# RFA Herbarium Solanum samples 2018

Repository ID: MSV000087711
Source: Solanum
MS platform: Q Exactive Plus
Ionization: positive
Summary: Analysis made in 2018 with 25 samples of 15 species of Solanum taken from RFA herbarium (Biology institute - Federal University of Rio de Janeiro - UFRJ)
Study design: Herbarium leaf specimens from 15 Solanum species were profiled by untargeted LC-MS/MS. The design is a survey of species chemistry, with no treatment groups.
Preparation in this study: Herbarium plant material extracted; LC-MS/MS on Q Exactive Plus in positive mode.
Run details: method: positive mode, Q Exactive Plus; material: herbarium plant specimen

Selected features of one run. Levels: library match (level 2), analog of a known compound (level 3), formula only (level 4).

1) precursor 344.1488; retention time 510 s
  89.0601 <3>
  121.0647 <10> [C8H9O+]
  133.0856 <2>
  175.0387 <21> [C10H7O3+]
  207.0649 <100> [C11H11O4+]
  327.2011 <4>
  344.1485 <54> [precursor]
Composition C19H22NO5+; not identified further. Class: Cinnamic acids and derivatives. (p = 1.00)

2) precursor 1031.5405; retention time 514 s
  85.0287 <62> [C4H5O2+]
  109.0649 <9> [C7H9O+]
  111.0440 <7> [C6H7O2+]
  115.0754 <9> [C6H11O2+]
  127.0388 <7> [C6H7O3+]
  129.0545 <36> [C6H9O3+]
  147.0649 <14> [C6H11O4+]
  167.1063 <9> [C10H15O2+]
  253.1946 <37> [C19H25+]
  271.2051 <22> [C19H27O+]
  293.1227 <8> [C12H21O8+]
  397.3091 <10> [C27H41O2+]
  415.3198 <35> [C27H43O3+]
  577.3713 <8> [C33H53O8+]
  723.4283 <7>
  725.3737 <7> [C37H57O14+]
  869.4868 <50> [C45H73O16+]
  1031.5403 <100> [precursor]
Composition C51H83O21+; not identified further. Class: Steroids and steroid derivatives. (p = 1.00).
Structure candidates, most likely first: 0.29 Protodioscin, CC(CCC1(O)OC2CC3C4CC=C5CC(OC6OC(CO)C(OC7OC(C)C(O)C(O)C7O)C(O)C6OC6OC(C)C(O)C(O)C6O)CCC5(C)C4CCC3(C)C2C1C)COC1OC(CO)C(O)C(O)C1O as [M+H-H2O]+ | 0.06 Pseudoprotodioscin, CC1=C(CCC(C)COC2OC(CO)C(O)C(O)C2O)OC2CC3C4CC=C5CC(OC6OC(CO)C(OC7OC(C)C(O)C(O)C7O)C(O)C6OC6OC(C)C(O)C(O)C6O)CCC5(C)C4CCC3(C)C12 as [M+H]+ | 0.04 CC(CCC1(O)OC2CC3C4CC=C5CC(OC6OC(CO)C(O)C(OC7OC(C)C(O)C(O)C7O)C6OC6OC(C)C(O)C(O)C6O)CCC5(C)C4CCC3(C)C2C1C)COC1OC(CO)C(O)C(O)C1O as [M+H-H2O]+ | 0.61 none of these

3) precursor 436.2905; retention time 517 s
  81.0700 <15> [C6H9+]
  95.0858 <14> [C7H11+]
  105.0698 <8> [C8H9+]
  107.0855 <10> [C8H11+]
  109.1014 <12> [C8H13+]
  119.0854 <19> [C9H11+]
  121.1014 <7> [C9H13+]
  123.1168 <11> [C9H15+]
  127.1115 <21> [C8H15O+]
  133.1007 <14> [C10H13+]
  135.1167 <45> [C10H15+]
  137.1323 <6> [C10H17+]
  143.1063 <29> [C8H15O2+]
  147.1165 <14> [C11H15+]
  161.1322 <12> [C12H17+]
  203.1791 <67> [C15H23+]
  221.1895 <100> [C15H25O+]
  239.1993 <19>
Ion C21H42NO8+, likely [M+NH4]+ of C21H38O8; structure open. (p = 0.98)

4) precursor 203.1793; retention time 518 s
  69.0702 <2> [C5H9+]
  81.0702 <5> [C6H9+]
  83.0857 <1> [C6H11+]
  93.0699 <3> [C7H9+]
  95.0857 <11> [C7H11+]
  105.0700 <6> [C8H9+]
  107.0856 <8> [C8H11+]
  109.1013 <10> [C8H13+]
  119.0855 <10> [C9H11+]
  121.1012 <5> [C9H13+]
  123.1168 <2> [C9H15+]
  133.1009 <13> [C10H13+]
  135.1165 <1> [C10H15+]
  147.1165 <20> [C11H15+]
  161.1322 <9> [C12H17+]
  175.1477 <3> [C13H19+]
  203.1791 <100> [precursor]
Composition C15H23+; not identified further. (p = 1.00) Possibly an in-source product of 3.

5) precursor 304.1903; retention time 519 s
  121.1013 <3>
  166.0858 <7> [C9H12NO2+]
  178.0860 <12> [C10H12NO2+]
  192.1015 <67> [C11H14NO2+]
  206.1171 <77> [C12H16NO2+]
  230.1173 <3>
  286.1794 <100> [C18H24NO2+]
  304.1902 <80> [precursor]
Composition C18H26NO3+; not identified further. (p = 1.00)

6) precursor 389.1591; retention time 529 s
  55.0184 <9> [C3H3O+]
  131.0490 <3> [C9H7O+]
  137.0595 <7> [C8H9O2+]
  163.0750 <6> [C10H11O2+]
  167.0699 <10> [C9H11O3+]
  175.0747 <5> [C11H11O2+]
  177.0543 <19> [C10H9O3+]
  181.0491 <34> [C9H9O4+]
  189.0909 <5> [C12H13O2+]
  209.0804 <35> [C11H13O4+]
  217.0848 <5> [C13H13O3+]
  277.0859 <3> [C18H13O3+]
  309.1098 <3>
  329.1371 <4> [C19H21O5+]
  339.1228 <6> [C20H19O5+]
  341.1380 <3> [C20H21O5+]
  371.1480 <16> [C21H23O6+]
  389.1583 <100> [precursor]
Composition C21H25O7+; not identified further. Class: Furanoid lignans. (p = 1.00)

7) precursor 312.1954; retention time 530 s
  82.0654 <1> [C5H8N+]
  112.0756 <1>
  119.0491 <2> [C8H7O+]
  137.0593 <1> [C8H9O2+]
  176.1430 <24> [C12H18N+]
  289.9743 <1>
  294.2420 <4>
  312.1947 <100> [precursor]
Ion C20H26NO2+, likely [M+H]+ of C20H25NO2; structure open. (p = 0.90)

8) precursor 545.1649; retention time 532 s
  97.0018 <2>
  114.0917 <2>
  145.0281 <8> [C9H5O2+]
  177.0543 <100> [C10H9O3+]
  317.0842 <3>
  387.1939 <2>
  404.2155 <4>
  527.1525 <7>
  545.1586 <20> [precursor]
Composition C27H29O12+; not identified further. (p = 0.99).
Structure candidates for C27H28O12 [M+H]+, most likely first: 0.19 COc1ccc(C=CC(=O)OC2CC(O)(C(=O)O)CC(O)C2OC(=O)C=Cc2ccc(O)c(OC)c2)cc1O | 0.15 4,5-Diferuloylquinic acid, COc1cc(C=CC(=O)OC2CC(O)(C(=O)O)CC(O)C2OC(=O)C=Cc2ccc(O)c(OC)c2)ccc1O | 0.08 COc1ccc(C=CC(=O)OC2CC(O)(C(=O)O)CC(OC(=O)C=Cc3ccc(O)c(OC)c3)C2O)cc1O | 0.05 COc1ccc(C=CC(=O)OC2CC(O)(C(=O)O)CC(OC(=O)C=Cc3ccc(OC)c(O)c3)C2O)cc1O | 0.04 3,5-Diferuloylquinic acid, COc1cc(C=CC(=O)OC2CC(O)(C(=O)O)CC(OC(=O)C=Cc3ccc(O)c(OC)c3)C2O)ccc1O | 0.49 none of these

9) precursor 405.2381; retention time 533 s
  64.0617 <1>
  67.9749 <3>
  97.0021 <1>
  116.0990 <1>
  267.7174 <1>
  272.0364 <1>
  272.1990 <3>
  290.2105 <11> [C18H28NO2+]
  361.2471 <13>
  370.1951 <1>
  387.2266 <18> [C22H31N2O4+]
  388.2100 <9>
  405.2373 <100> [precursor]
Composition C22H33N2O5+; not identified further. (p = 0.99)

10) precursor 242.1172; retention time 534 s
  105.0336 <100> [C7H5O+]
  121.0648 <54> [C8H9O+]
  167.9932 <3>
  242.1170 <34> [precursor]
Composition C15H16NO2+; not identified further. (p = 0.98)

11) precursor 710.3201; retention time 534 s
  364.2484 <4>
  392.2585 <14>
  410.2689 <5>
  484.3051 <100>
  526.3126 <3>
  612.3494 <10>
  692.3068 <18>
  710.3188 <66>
No confident match or formula.

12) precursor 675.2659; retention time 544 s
  138.0911 <13> [C8H12NO+]
  166.0861 <29> [C9H12NO2+]
  309.1231 <6> [C18H17N2O3+]
  428.1589 <7> [C25H22N3O4+]
  442.1746 <8> [C26H24N3O4+]
  454.1383 <23> [C26H20N3O5+]
  460.1927 <11> [C19H30N3O10+]
  472.1498 <81> [C26H22N3O6+]
  474.1673 <12> [C28H26O7+•]
  486.1634 <7>
  492.1740 <32> [C23H28N2O10+•]
  504.1763 <26> [C27H26N3O7+]
  522.1854 <14> [C27H28N3O8+]
  607.2128 <7>
  625.2267 <17>
  639.2417 <17>
  657.2545 <100> [C35H37N4O9+]
  675.2642 <46> [precursor]
Ion C35H39N4O10+, likely [M+H]+ of C35H38N4O10; structure open. Class: Tetrapyrroles and derivatives. (p = 0.99)

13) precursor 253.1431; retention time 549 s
  81.0702 <9> [C6H9+]
  93.0701 <16> [C7H9+]
  95.0858 <11> [C7H11+]
  109.0650 <10> [C7H9O+]
  121.0648 <43> [C8H9O+]
  127.0753 <12> [C7H11O2+]
  139.0751 <22> [C8H11O2+]
  147.1164 <14> [C11H15+]
  165.1272 <10> [C11H17O+]
  171.1165 <10> [C13H15+]
  175.1116 <12> [C12H15O+]
  189.1271 <23> [C13H17O+]
  193.1219 <19> [C12H17O2+]
  199.1113 <22> [C14H15O+]
  207.1378 <17> [C13H19O2+]
  217.1218 <100> [C14H17O2+]
  235.1324 <93> [C14H19O3+]
  253.1430 <44> [precursor]
Composition C14H21O4+; not identified further. (p = 1.00)

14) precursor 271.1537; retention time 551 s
  95.0857 <14> [C7H11+]
  99.0445 <7> [C5H7O2+]
  109.0650 <7> [C7H9O+]
  121.0648 <31> [C8H9O+]
  139.0750 <19> [C8H11O2+]
  147.1164 <16> [C11H15+]
  165.1270 <17> [C11H17O+]
  175.1116 <11> [C12H15O+]
  189.1270 <20> [C13H17O+]
  193.1220 <26> [C12H17O2+]
  199.1111 <15> [C14H15O+]
  207.1371 <17> [C13H19O2+]
  211.1323 <9> [C12H19O3+]
  217.1219 <96> [C14H17O2+]
  229.1427 <10> [C12H21O4+]
  235.1323 <100> [C14H19O3+]
  253.1429 <84> [C14H21O4+]
  271.1516 <14> [precursor]
Composition C14H23O5+; not identified further. (p = 0.99)

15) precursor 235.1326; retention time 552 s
  81.0703 <32> [C6H9+]
  93.0702 <18> [C7H9+]
  97.0649 <14> [C6H9O+]
  105.0700 <11> [C8H9+]
  107.0857 <19> [C8H11+]
  109.0649 <19> [C7H9O+]
  121.0648 <77> [C8H9O+]
  127.0753 <16> [C7H11O2+]
  147.1161 <12> [C11H15+]
  157.1008 <12> [C12H13+]
  171.1168 <20> [C13H15+]
  175.1115 <25> [C12H15O+]
  179.1073 <14> [C11H15O2+]
  189.1267 <32> [C13H17O+]
  199.1115 <42> [C14H15O+]
  217.1222 <100> [C14H17O2+]
  217.1569 <9>
  235.1326 <67> [precursor]
Composition C14H19O3+; not identified further. (p = 1.00) May be an in-source fragment of 13.

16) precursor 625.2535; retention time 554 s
  83.0180 <5>
  121.0647 <19> [C8H9O+]
  201.0540 <39> [C12H9O3+]
  242.3036 <6>
  297.1120 <16> [C18H17O4+]
  323.0912 <22> [C19H15O5+]
  364.1171 <6> [C21H18NO5+]
  460.1742 <24> [C27H26NO6+]
  488.1696 <100> [C28H26NO7+]
  493.1302 <8>
Ion C36H37N2O8+, likely [M+H]+ of C36H36N2O8; structure open. (p = 0.95).
Structure candidates for C36H36N2O8 [M+H]+, most likely first: 0.10 Cannabisin D, COc1cc(C2c3cc(O)c(OC)cc3C=C(C(=O)NCCc3ccc(O)cc3)C2C(=O)NCCc2ccc(O)cc2)ccc1O | 0.09 Grossamide or its isomer, COc1cc(C2Oc3c(OC)cc(C=CC(=O)NCCc4ccc(O)cc4)cc3C2C(=O)NCCc2ccc(O)cc2)ccc1O | 0.05 Heliotropamide, COc1cc(C=C2C(=O)N(CCc3ccc(O)cc3)C(c3ccc(O)c(OC)c3)C2C(=O)NCCc2ccc(O)cc2)ccc1O | 0.05 COc1cc(C=C(C(=O)NCCc2ccc(O)cc2)C(=Cc2ccc(O)c(OC)c2)C(=O)NCCc2ccc(O)cc2)ccc1O | 0.05 COc1cc(C2c3cc(O)c(OC)cc3C(=CC(=O)NCCc3ccc(O)cc3)C2C(=O)NCCc2ccc(O)cc2)ccc1O | 0.66 none of these

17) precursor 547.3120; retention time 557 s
  72.0812 <5> [C4H10N+]
  84.0809 <3> [C5H10N+]
  86.0968 <42> [C5H12N+]
  114.0913 <10> [C6H12NO+]
  142.0863 <4> [C7H12NO2+]
  202.1227 <4> [C13H16NO+]
  225.1593 <5> [C12H21N2O2+]
  248.1275 <30> [C14H18NO3+]
  253.1541 <13> [C13H21N2O3+]
  265.1541 <8> [C14H21N2O3+]
  293.1500 <5> [C15H21N2O4+]
  295.1646 <8> [C15H23N2O4+]
  361.2106 <8>
  366.2377 <5> [C19H32N3O4+]
  378.2393 <3> [C20H32N3O4+]
  406.2327 <45> [C21H32N3O5+]
  434.2272 <4> [C22H32N3O6+]
  547.3117 <100> [precursor]
Ion C28H43N4O7+, likely [M+H]+ of C28H42N4O7; structure open. Class: Carboxylic acids and derivatives. (p = 0.98).
Structure candidates for C28H42N4O7 [M+H]+, most likely first: 0.11 CC(=O)NC(C(=O)NC1C(=O)NC(CC(C)C)C(=O)NC(C(=O)O)Cc2ccc(cc2)OC1C(C)C)C(C)C (in silico) | 0.89 none of these

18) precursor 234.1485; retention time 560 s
  69.0703 <7> [C5H9+]
  114.0914 <13> [C6H12NO+]
  121.0647 <100> [C8H9O+]
  138.0911 <38> [C8H12NO+]
  164.0702 <7> [C9H10NO2+]
  234.1483 <40> [precursor]
Composition C14H20NO2+; not identified further. Class: Phenols. (p = 1.00)

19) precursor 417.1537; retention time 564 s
  131.0492 <5> [C9H7O+]
  163.0750 <4> [C10H11O2+]
  167.0700 <73> [C9H11O3+]
  173.0594 <13> [C11H9O2+]
  181.0492 <62> [C9H9O4+]
  191.0699 <87> [C11H11O3+]
  195.0647 <3>
  205.0856 <4> [C12H13O3+]
  209.0810 <4> [C11H13O4+]
  219.1014 <4> [C13H15O3+]
  233.0802 <14> [C13H13O4+]
  235.0962 <10> [C13H15O4+]
  263.0908 <15> [C14H15O5+]
  357.1309 <3>
  385.1268 <7> [C21H21O7+]
  387.1431 <12> [C21H23O7+]
  399.1448 <5>
  417.1535 <100> [precursor]
Composition C22H25O8+; not identified further. Class: Furanoid lignans. (p = 1.00)

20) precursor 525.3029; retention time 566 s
  203.0522 <25> [C6H12NaO6+]
  275.1973 <10> [C16H28NaO2+]
  345.2391 <23> [C20H34NaO3+]
  347.2549 <1> [C20H36NaO3+]
  525.3026 <100> [precursor]
Ion C26H46NaO9+, likely [M+Na]+ of C26H46O9; structure open. Class: Prenol lipids. (p = 0.99)

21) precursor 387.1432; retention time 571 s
  131.0494 <4> [C9H7O+]
  137.0595 <52> [C8H9O2+]
  151.0387 <27> [C8H7O3+]
  163.0750 <3> [C10H11O2+]
  167.0699 <10> [C9H11O3+]
  173.0594 <2> [C11H9O2+]
  175.0755 <2> [C11H11O2+]
  181.0493 <17> [C9H9O4+]
  191.0699 <52> [C11H11O3+]
  203.0704 <3> [C12H11O3+]
  205.0854 <3> [C12H13O3+]
  209.0805 <2> [C11H13O4+]
  235.0968 <4> [C13H15O4+]
  263.0906 <5> [C14H15O5+]
  355.1169 <4> [C20H19O6+]
  357.1323 <13> [C20H21O6+]
  370.2000 <3>
  387.1429 <100> [precursor]
Composition C21H23O7+; not identified further. (p = 1.00)

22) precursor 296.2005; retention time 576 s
  121.0648 <12> [C8H9O+]
  176.1431 <18> [C12H18N+]
  184.0190 <1>
  255.0666 <1>
  296.2003 <100> [precursor]
Composition C20H26NO+; not identified further. (p = 0.99)

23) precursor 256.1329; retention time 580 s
  89.0601 <2>
  91.0545 <23> [C7H7+]
  105.0337 <100> [C7H5O+]
  117.0699 <61> [C9H9+]
  122.0600 <4> [C7H8NO+]
  133.0861 <3>
  134.0963 <60> [C9H12N+]
  238.1224 <26> [C16H16NO+]
  239.1062 <12> [C16H15O2+]
  239.1459 <4>
  256.1327 <63> [precursor]
Ion C16H18NO2+, likely [M+H]+ of C16H17NO2; structure open. Class: Benzene and substituted derivatives. (p = 1.00).
Structure candidates for C16H17NO2 [M+H]+, most likely first: 0.42 N-Benzoyl-L-phenylalaninol, O=C(NC(CO)Cc1ccccc1)c1ccccc1 | 0.58 none of these

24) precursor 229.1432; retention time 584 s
  69.0703 <2> [C5H9+]
  81.0703 <6> [C6H9+]
  83.0857 <2> [C6H11+]
  91.0545 <2> [C7H7+]
  97.0650 <2> [C6H9O+]
  105.0701 <3> [C8H9+]
  107.0856 <2> [C8H11+]
  119.0854 <3> [C9H11+]
  121.1012 <4> [C9H13+]
  123.1168 <8> [C9H15+]
  147.1165 <42> [C11H15+]
  157.1008 <4> [C12H13+]
  165.1272 <29> [C11H17O+]
  175.1114 <10> [C12H15O+]
  183.1376 <2> [C11H19O2+]
  193.1219 <7> [C12H17O2+]
  211.1321 <3>
  229.1430 <100> [precursor]
Tentative: FA 12:2;O2 (C12H20O4, [M+H]+). Class: fatty acid.

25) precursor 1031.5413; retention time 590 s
  85.0287 <88> [C4H5O2+]
  111.0441 <11> [C6H7O2+]
  127.0390 <8> [C6H7O3+]
  129.0545 <47> [C6H9O3+]
  147.0649 <16> [C6H11O4+]
  229.1949 <9> [C17H25+]
  239.0910 <10> [C12H15O5+]
  253.1944 <50> [C19H25+]
  271.2051 <37> [C19H27O+]
  293.1221 <16> [C12H21O8+]
  309.1169 <8> [C12H21O9+]
  397.3093 <19> [C27H41O2+]
  415.3198 <100> [C27H43O3+]
  561.3790 <9>
  577.3727 <50> [C33H53O8+]
  723.4302 <53> [C39H63O12+]
  869.4869 <62> [C45H73O16+]
  1031.5435 <14> [precursor]
Composition C51H83O21+; not identified further. Class: Steroids and steroid derivatives. (p = 1.00)

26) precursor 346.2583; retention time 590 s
  67.0547 <9>
  81.0702 <14>
  95.0858 <10>
  107.0858 <16> [C8H11+]
  109.1014 <12> [C8H13+]
  125.0960 <11> [C8H13O+]
  145.1012 <8> [C11H13+]
  147.1165 <9> [C11H15+]
  149.1324 <16> [C11H17+]
  155.1064 <26> [C9H15O2+]
  159.1167 <10> [C12H15+]
  173.1169 <74> [C9H17O3+]
  189.1116 <19>
  195.1377 <40>
  213.1479 <41> [C12H21O3+]
  257.1889 <11> [C18H25O+]
  275.2000 <100> [C18H27O2+]
  293.2102 <54> [C18H29O3+]
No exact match. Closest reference: FA 18:1;O3 ([M+NH4]+ 348.2744), shifted by -2.0157 (-H2). That gives C18H32O5 ([M+NH4]+). The link is tentative.

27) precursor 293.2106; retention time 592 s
  81.0702 <10> [C6H9+]
  95.0857 <5> [C7H11+]
  97.0650 <7> [C6H9O+]
  105.0701 <6> [C8H9+]
  107.0856 <16> [C8H11+]
  119.0855 <6> [C9H11+]
  121.1007 <5> [C9H13+]
  125.0959 <6> [C8H13O+]
  133.1009 <9> [C10H13+]
  145.1010 <5> [C11H13+]
  147.1165 <7> [C11H15+]
  149.0959 <8> [C10H13O+]
  159.1161 <6> [C12H15+]
  189.1118 <8>
  247.2051 <5> [C17H27O+]
  257.1898 <13> [C18H25O+]
  275.2000 <100> [C18H27O2+]
  293.2104 <55> [precursor]
Composition C18H29O3+; not identified further. (p = 0.99)

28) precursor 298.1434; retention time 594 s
  121.0648 <18> [C8H9O+]
  161.0595 <100> [C10H9O2+]
  298.1432 <63> [precursor]
Composition C18H20NO3+; not identified further. Class: Cinnamic acids and derivatives. (p = 1.00)

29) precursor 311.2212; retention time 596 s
  67.0546 <9> [C5H7+]
  81.0704 <12> [C6H9+]
  95.0856 <9> [C7H11+]
  107.0854 <8> [C8H11+]
  109.1012 <10> [C8H13+]
  119.0858 <10> [C9H11+]
  121.1009 <9> [C9H13+]
  125.0959 <6> [C8H13O+]
  133.1009 <13> [C10H13+]
  145.1010 <6> [C11H13+]
  147.1169 <10> [C11H15+]
  149.0959 <7> [C10H13O+]
  159.1163 <8> [C12H15+]
  235.1682 <8> [C15H23O2+]
  257.1895 <11> [C18H25O+]
  275.2000 <100> [C18H27O2+]
  293.2105 <43> [C18H29O3+]
  311.2190 <20> [precursor]
Composition C18H31O4+; not identified further. Class: Fatty Acyls. (p = 1.00)
